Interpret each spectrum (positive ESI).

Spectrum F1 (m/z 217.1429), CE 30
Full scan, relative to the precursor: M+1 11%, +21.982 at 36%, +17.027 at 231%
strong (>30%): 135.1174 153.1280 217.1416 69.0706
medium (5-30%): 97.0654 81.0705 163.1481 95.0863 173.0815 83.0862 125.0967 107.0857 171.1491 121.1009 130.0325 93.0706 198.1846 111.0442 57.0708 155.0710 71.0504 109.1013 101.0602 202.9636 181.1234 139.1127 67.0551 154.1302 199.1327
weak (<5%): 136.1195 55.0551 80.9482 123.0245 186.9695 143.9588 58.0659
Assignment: Ion formula C11H21O4+; adduct and structure open. (p = 1.00). RT 741 s.
Fragment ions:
  55.0551 = C4H7+
  57.0708 = C4H9+
  67.0551 = C5H7+
  69.0706 = C5H9+
  81.0705 = C6H9+
  83.0862 = C6H11+
  93.0706 = C7H9+
  95.0863 = C7H11+
  97.0654 = C6H9O+
  101.0602 = C5H9O2+
  107.0857 = C8H11+
  109.1013 = C8H13+
  111.0442 = C6H7O2+
  121.1009 = C9H13+ (loss of C2H8O4)
  125.0967 = C8H13O+ (loss of C3H8O3)
  135.1174 = C10H15+ (loss of CH6O4)
  139.1127 = C9H15O+ (loss of C2H6O3)
  153.1280 = C10H17O+ (loss of CH2O2 + H2O)
  155.0710 = C8H11O3+ (loss of C3H10O)
  173.0815 = C8H13O4+ (loss of C3H8)
  181.1234 = C11H17O2+ (loss of 2 H2O)
  199.1327 = C11H19O3+ (loss of H2O)
  217.1416 = C11H21O4+ (precursor)

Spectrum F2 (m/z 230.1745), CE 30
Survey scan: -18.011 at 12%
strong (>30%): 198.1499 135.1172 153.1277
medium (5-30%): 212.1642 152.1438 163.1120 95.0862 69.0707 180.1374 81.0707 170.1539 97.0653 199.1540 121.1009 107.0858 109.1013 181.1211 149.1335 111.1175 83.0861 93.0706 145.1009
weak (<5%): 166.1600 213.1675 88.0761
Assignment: Ion C12H24NO3+, likely [M+H]+ of C12H23NO3; structure open. Class: Fatty Acyls. (p = 0.96). RT 743 s.
Fragment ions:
  69.0707 = C5H9+
  81.0707 = C6H9+
  83.0861 = C6H11+
  88.0761 = C4H10NO+
  93.0706 = C7H9+
  95.0862 = C7H11+
  97.0653 = C6H9O+
  107.0858 = C8H11+
  109.1013 = C8H13+
  111.1175 = C8H15+
  121.1009 = C9H13+
  135.1172 = C10H15+ (loss of C2H9NO3)
  145.1009 = C11H13+ (loss of CH11NO3)
  149.1335 = C11H17+ (loss of CH7NO3)
  152.1438 = C10H18N+ (loss of C2H6O3)
  153.1277 = C10H17O+ (loss of C2H7NO2)
  163.1120 = C11H15O+ (loss of CH9NO2)
  166.1600 = C11H20N+ (loss of CH2O2 + H2O)
  170.1539 = C10H20NO+ (loss of C2H4O2)
  198.1499 = C11H20NO2+ (loss of CH4O)

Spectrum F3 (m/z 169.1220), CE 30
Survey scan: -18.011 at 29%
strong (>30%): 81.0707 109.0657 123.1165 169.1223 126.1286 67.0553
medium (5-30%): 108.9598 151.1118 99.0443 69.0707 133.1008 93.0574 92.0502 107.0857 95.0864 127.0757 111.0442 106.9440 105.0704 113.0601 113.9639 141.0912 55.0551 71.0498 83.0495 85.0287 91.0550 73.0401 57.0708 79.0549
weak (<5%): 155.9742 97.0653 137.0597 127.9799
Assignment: Ion formula C10H17O2+; adduct and structure open. (p = 1.00). RT 743 s.
Fragment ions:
  55.0551 = C4H7+
  57.0708 = C4H9+
  67.0553 = C5H7+
  69.0707 = C5H9+
  71.0498 = C4H7O+ (loss of C6H10O)
  79.0549 = C6H7+ (loss of C4H10O2)
  81.0707 = C6H9+ (loss of C4H8O2)
  83.0495 = C5H7O+ (loss of C5H10O)
  85.0287 = C4H5O2+ (loss of C6H12)
  91.0550 = C7H7+ (loss of C3H10O2)
  95.0864 = C7H11+ (loss of C3H6O2)
  97.0653 = C6H9O+ (loss of C4H8O)
  99.0443 = C5H7O2+ (loss of C5H10)
  105.0704 = C8H9+ (loss of C2H8O2)
  107.0857 = C8H11+ (loss of C2H6O2)
  109.0657 = C7H9O+ (loss of C3H8O)
  111.0442 = C6H7O2+ (loss of C4H10)
  113.0601 = C6H9O2+ (loss of C4H8)
  123.1165 = C9H15+ (loss of CH2O2)
  127.0757 = C7H11O2+ (loss of C3H6)
  133.1008 = C10H13+ (loss of 2 H2O)
  141.0912 = C8H13O2+ (loss of C2H4)
  151.1118 = C10H15O+ (loss of H2O)
  169.1223 = C10H17O2+ (precursor)

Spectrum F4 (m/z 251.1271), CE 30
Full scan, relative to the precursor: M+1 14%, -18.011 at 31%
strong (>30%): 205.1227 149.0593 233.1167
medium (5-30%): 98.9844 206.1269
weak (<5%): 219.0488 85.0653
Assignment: Ion formula C14H19O4+; adduct and structure open. Another ion of the same compound would help confirm this. (p = 0.97). RT 747 s.
Fragment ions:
  85.0653 = C5H9O+
  149.0593 = C9H9O2+
  205.1227 = C13H17O2+ (loss of CH2O2)

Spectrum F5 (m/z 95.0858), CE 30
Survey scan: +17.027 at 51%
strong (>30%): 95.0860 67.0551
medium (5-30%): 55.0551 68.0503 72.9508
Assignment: Ion formula C7H11+; adduct and structure open. (p = 0.99). RT 748 s.
Fragment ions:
  55.0551 = C4H7+ (loss of C3H4)
  67.0551 = C5H7+ (loss of C2H4)
  95.0860 = C7H11+ (precursor)

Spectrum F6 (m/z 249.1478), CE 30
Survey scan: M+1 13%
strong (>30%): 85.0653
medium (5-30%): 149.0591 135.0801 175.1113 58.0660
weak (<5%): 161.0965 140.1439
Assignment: Ion formula C15H21O3+; adduct and structure open. (p = 1.00). RT 750 s.
Fragment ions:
  85.0653 = C5H9O+
  135.0801 = C9H11O+
  161.0965 = C11H13O+ (loss of C4H8O2)
Ranked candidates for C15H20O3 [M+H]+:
  0.08 1-(4-ethoxyphenyl)-2-(1-methoxycyclobutyl)ethanone, CCOc1ccc(C(=O)CC2(OC)CCC2)cc1
  0.05 1-(4-ethoxyphenyl)-2-(oxan-2-yl)ethanone, CCOc1ccc(C(=O)CC2CCCCO2)cc1
  0.87 other

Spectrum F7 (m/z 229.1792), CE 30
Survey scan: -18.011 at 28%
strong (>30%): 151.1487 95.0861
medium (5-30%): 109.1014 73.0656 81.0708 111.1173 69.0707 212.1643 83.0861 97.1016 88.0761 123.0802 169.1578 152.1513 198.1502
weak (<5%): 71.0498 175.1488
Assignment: Ion C13H25O3+, likely [M+H]+ of C13H24O3; structure open. (p = 0.94). RT 750 s.
Fragment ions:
  69.0707 = C5H9+
  71.0498 = C4H7O+
  73.0656 = C4H9O+
  81.0708 = C6H9+
  83.0861 = C6H11+
  95.0861 = C7H11+
  97.1016 = C7H13+
  109.1014 = C8H13+
  111.1173 = C8H15+
  123.0802 = C8H11O+
  151.1487 = C11H19+ (loss of C2H6O3)
  175.1488 = C13H19+ (loss of 3 H2O)

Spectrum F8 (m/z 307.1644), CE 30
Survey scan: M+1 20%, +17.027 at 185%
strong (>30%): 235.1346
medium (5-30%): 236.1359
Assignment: Unassigned. RT 751 s.

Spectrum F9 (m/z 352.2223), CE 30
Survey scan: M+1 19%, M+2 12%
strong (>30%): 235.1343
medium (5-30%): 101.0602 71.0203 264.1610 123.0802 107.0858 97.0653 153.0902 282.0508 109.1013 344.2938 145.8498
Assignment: Best formula C18H29N3O4 as [M+H]+; not identified further. RT 752 s.
Fragment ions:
  97.0653 = C6H9O+
  101.0602 = C5H9O2+
  107.0858 = C8H11+
  109.1013 = C8H13+
  123.0802 = C8H11O+
  235.1343 = C14H19O3+
  264.1610 = C15H22NO3+ (loss of C3H8N2O)

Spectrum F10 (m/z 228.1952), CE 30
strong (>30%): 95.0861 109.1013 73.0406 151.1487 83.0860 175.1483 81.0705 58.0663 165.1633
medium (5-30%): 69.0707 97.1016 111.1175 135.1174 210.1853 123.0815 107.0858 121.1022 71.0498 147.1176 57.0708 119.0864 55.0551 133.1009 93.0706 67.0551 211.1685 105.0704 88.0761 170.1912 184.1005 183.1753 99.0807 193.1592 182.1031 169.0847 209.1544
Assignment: Ion C13H26NO2+, likely [M+NH4]+ of C13H22O2; structure open. (p = 0.97). RT 752 s.
Fragment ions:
  55.0551 = C4H7+
  57.0708 = C4H9+
  67.0551 = C5H7+
  69.0707 = C5H9+
  71.0498 = C4H7O+
  81.0705 = C6H9+
  83.0860 = C6H11+
  93.0706 = C7H9+
  95.0861 = C7H11+
  97.1016 = C7H13+
  99.0807 = C6H11O+
  105.0704 = C8H9+
  107.0858 = C8H11+
  109.1013 = C8H13+
  111.1175 = C8H15+
  119.0864 = C9H11+
  121.1022 = C9H13+
  123.0815 = C8H11O+
  133.1009 = C10H13+ (loss of C3H13NO2)
  135.1174 = C10H15+ (loss of C3H11NO2)
  147.1176 = C11H15+ (loss of C2H11NO2)
  151.1487 = C11H19+ (loss of C2H7NO2)
  170.1912 = C11H24N+ (loss of C2H2O2)
  175.1483 = C13H19+ (loss of 2 H2O + NH3)
  183.1753 = C12H23O+ (loss of CH3NO)
  193.1592 = C13H21O+ (loss of H2O + NH3)
  210.1853 = C13H24NO+ (loss of H2O)

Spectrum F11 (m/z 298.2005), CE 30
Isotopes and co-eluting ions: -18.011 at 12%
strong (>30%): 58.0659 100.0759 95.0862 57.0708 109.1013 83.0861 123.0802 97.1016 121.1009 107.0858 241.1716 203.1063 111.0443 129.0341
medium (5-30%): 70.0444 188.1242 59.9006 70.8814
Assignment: Ion formula C16H28NO4+; adduct and structure open. (p = 0.98). RT 753 s.
Fragment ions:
  57.0708 = C4H9+
  83.0861 = C6H11+
  95.0862 = C7H11+
  97.1016 = C7H13+
  107.0858 = C8H11+
  109.1013 = C8H13+
  111.0443 = C6H7O2+
  121.1009 = C9H13+
  123.0802 = C8H11O+
  129.0341 = C9H5O+

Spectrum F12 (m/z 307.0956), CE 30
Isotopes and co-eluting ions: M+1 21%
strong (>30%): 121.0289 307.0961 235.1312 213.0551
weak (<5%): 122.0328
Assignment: Ion C19H15O4+, likely [M+H]+ of C19H14O4; structure open. Class: Benzene and substituted derivatives. (p = 0.99). RT 754 s.
Fragment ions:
  121.0289 = C7H5O2+
  213.0551 = C13H9O3+ (loss of C6H6O)
  307.0961 = C19H15O4+ (precursor)
Ranked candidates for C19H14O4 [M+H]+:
  0.11 O=C(c1ccc(O)cc1)c1ccc(O)cc1-c1ccc(O)cc1
  0.04 [4-(4-hydroxyphenoxy)phenyl]-(4-hydroxyphenyl)methanone, O=C(c1ccc(O)cc1)c1ccc(Oc2ccc(O)cc2)cc1
  0.03 O=C(c1ccc(O)cc1)c1ccc(O)c(-c2ccc(O)cc2)c1
  0.82 other

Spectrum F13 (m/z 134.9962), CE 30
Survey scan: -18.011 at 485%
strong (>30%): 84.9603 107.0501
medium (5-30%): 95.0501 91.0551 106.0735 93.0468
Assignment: Not annotated. RT 754 s.

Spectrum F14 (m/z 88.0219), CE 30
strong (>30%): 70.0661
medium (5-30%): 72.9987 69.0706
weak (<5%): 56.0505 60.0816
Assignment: Not annotated. RT 754 s.

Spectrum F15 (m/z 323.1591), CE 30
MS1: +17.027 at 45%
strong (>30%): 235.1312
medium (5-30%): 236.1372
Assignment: Unknown. RT 756 s.

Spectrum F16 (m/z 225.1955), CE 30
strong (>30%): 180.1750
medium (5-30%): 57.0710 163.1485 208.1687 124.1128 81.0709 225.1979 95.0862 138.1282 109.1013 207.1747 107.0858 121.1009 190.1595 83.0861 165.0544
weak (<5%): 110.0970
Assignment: Ion formula C13H25N2O+; adduct and structure open. (p = 0.99). RT 762 s.
Fragment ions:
  57.0710 = C4H9+
  81.0709 = C6H9+
  83.0861 = C6H11+
  95.0862 = C7H11+
  107.0858 = C8H11+
  109.1013 = C8H13+
  110.0970 = C7H12N+
  121.1009 = C9H13+
  124.1128 = C8H14N+
  138.1282 = C9H16N+ (loss of C4H9NO)
  163.1485 = C12H19+ (loss of CH6N2O)
  180.1750 = C12H22N+ (loss of CH3NO)
  190.1595 = C13H20N+ (loss of H2O + NH3)
  225.1979 = C13H25N2O+ (precursor)

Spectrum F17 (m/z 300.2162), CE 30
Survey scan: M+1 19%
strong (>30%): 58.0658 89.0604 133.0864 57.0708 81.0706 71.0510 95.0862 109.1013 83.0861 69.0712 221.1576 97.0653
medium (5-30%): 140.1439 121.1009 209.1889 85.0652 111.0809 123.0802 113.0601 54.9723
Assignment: Ion formula C16H30NO4+; adduct and structure open. (p = 0.97). RT 764 s.
Fragment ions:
  57.0708 = C4H9+
  81.0706 = C6H9+
  83.0861 = C6H11+
  85.0652 = C5H9O+
  95.0862 = C7H11+
  97.0653 = C6H9O+
  109.1013 = C8H13+
  111.0809 = C7H11O+
  113.0601 = C6H9O2+
  121.1009 = C9H13+
  123.0802 = C8H11O+

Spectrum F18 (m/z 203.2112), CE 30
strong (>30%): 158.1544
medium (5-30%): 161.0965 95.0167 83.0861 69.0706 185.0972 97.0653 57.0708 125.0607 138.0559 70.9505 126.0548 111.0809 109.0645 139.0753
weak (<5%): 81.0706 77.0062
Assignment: Ion formula C11H27N2O+; adduct and structure open. (p = 0.94). RT 766 s.
Fragment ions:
  57.0708 = C4H9+
  69.0706 = C5H9+
  81.0706 = C6H9+
  83.0861 = C6H11+
  97.0653 = C6H9O+
  111.0809 = C7H11O+ (loss of C4H16N2)
  158.1544 = C9H20NO+ (loss of C2H7N)

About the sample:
Sample origin: Homo sapiens
Acquired on: Agilent 6545 QTOF
Preparation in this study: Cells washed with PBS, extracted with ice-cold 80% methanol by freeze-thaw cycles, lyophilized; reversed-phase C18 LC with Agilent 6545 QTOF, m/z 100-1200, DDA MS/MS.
Sample: material: breast cancer cells; extract: 80% methanol; genotype: control (empty vector); strain: MDA-MB-231; chromatography: Reversed phase; Agilent InfityLab Poroshell 120 SB-C18 (100 x 2.1mm, 2.7um)
Dataset: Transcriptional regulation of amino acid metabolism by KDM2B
